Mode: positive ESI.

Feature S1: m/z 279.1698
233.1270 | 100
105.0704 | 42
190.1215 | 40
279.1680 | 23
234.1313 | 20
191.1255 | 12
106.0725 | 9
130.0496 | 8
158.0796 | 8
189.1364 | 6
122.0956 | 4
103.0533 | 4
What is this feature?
C15H22N2O3, [M+H]+: santacruzamate A or an isomer (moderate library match). CCOC(=O)NCCCC(=O)NCCc1ccccc1. Belongs to Carboxylic acids and derivatives. RT 177 s.

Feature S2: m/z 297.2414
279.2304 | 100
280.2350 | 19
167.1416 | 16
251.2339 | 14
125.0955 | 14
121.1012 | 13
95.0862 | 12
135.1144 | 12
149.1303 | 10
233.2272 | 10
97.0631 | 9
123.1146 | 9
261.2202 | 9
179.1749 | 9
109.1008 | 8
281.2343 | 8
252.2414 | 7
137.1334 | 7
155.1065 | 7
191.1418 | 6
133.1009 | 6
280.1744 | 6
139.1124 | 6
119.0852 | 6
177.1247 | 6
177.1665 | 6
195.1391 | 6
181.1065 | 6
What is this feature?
Ion formula C18H33O3+; adduct and structure open. RT 361 s.

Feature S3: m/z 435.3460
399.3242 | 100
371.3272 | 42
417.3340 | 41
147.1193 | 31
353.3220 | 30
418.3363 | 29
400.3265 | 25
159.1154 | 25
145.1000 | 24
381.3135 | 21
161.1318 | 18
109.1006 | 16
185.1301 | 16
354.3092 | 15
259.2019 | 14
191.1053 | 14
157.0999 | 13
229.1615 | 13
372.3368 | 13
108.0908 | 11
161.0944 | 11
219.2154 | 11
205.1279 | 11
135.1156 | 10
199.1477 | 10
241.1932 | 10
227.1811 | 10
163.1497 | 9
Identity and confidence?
Ion formula C27H47O4+; adduct and structure open. RT 490 s.

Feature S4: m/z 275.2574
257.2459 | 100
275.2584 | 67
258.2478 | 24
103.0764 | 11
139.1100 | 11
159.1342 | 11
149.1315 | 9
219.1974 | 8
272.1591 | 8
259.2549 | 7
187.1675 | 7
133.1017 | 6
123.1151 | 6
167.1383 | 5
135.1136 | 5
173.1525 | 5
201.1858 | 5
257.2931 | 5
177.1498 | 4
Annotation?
Ion formula C16H35O3+; adduct and structure open. Another ion of the same compound would help confirm this. RT 491 s.

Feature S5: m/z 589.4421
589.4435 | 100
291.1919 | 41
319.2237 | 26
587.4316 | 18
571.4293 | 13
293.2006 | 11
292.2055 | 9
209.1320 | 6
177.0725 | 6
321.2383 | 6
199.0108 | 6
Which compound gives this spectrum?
Not annotated. RT 540 s.

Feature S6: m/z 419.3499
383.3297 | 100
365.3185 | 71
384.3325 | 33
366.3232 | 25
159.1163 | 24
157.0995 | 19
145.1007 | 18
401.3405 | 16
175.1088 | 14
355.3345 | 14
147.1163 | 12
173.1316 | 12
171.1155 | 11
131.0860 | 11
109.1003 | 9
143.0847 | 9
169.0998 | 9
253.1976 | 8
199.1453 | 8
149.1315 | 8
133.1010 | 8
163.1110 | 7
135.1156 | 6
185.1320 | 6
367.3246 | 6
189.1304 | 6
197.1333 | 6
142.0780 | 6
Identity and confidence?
Ion C27H47O3+, likely [M+H]+ of C27H46O3; structure open. Likely class: Steroids and steroid derivatives. RT 551 s.

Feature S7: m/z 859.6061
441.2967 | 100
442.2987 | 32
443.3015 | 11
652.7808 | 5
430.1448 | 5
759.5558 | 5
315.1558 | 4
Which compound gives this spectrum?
Ion formula C52H84NaO8+; adduct and structure open. RT 589 s.

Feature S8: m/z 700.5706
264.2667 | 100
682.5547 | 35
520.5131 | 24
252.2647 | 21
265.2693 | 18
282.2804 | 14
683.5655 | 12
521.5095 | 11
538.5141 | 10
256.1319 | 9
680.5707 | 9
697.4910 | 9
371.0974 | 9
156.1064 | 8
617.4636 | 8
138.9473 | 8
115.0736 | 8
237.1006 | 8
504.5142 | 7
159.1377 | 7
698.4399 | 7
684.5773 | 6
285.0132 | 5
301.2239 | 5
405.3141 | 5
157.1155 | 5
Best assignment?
Head-group and chain ions give hexosylceramide: HexCer 18:1;O2/16:0, C40H77NO8, [M+H]+. RT 618 s.

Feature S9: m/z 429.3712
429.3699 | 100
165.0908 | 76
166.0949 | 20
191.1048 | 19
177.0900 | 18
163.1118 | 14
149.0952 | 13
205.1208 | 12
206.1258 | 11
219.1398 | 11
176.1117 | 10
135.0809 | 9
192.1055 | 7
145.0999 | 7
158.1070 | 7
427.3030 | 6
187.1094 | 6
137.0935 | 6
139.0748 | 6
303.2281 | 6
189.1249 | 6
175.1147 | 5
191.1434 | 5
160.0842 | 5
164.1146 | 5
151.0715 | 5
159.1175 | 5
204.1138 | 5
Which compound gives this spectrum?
Ion formula C29H49O2+; adduct and structure open. RT 626 s.

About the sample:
Organism: Alcyonacea (coral)
Instrument: maXis 4G
Preparation in this study: Extracts analysed on a maXis 4G Q-TOF mass spectrometer.
Material: coral extract
Method: maXis 4G, LC-MS/MS
Data set: SIO coral
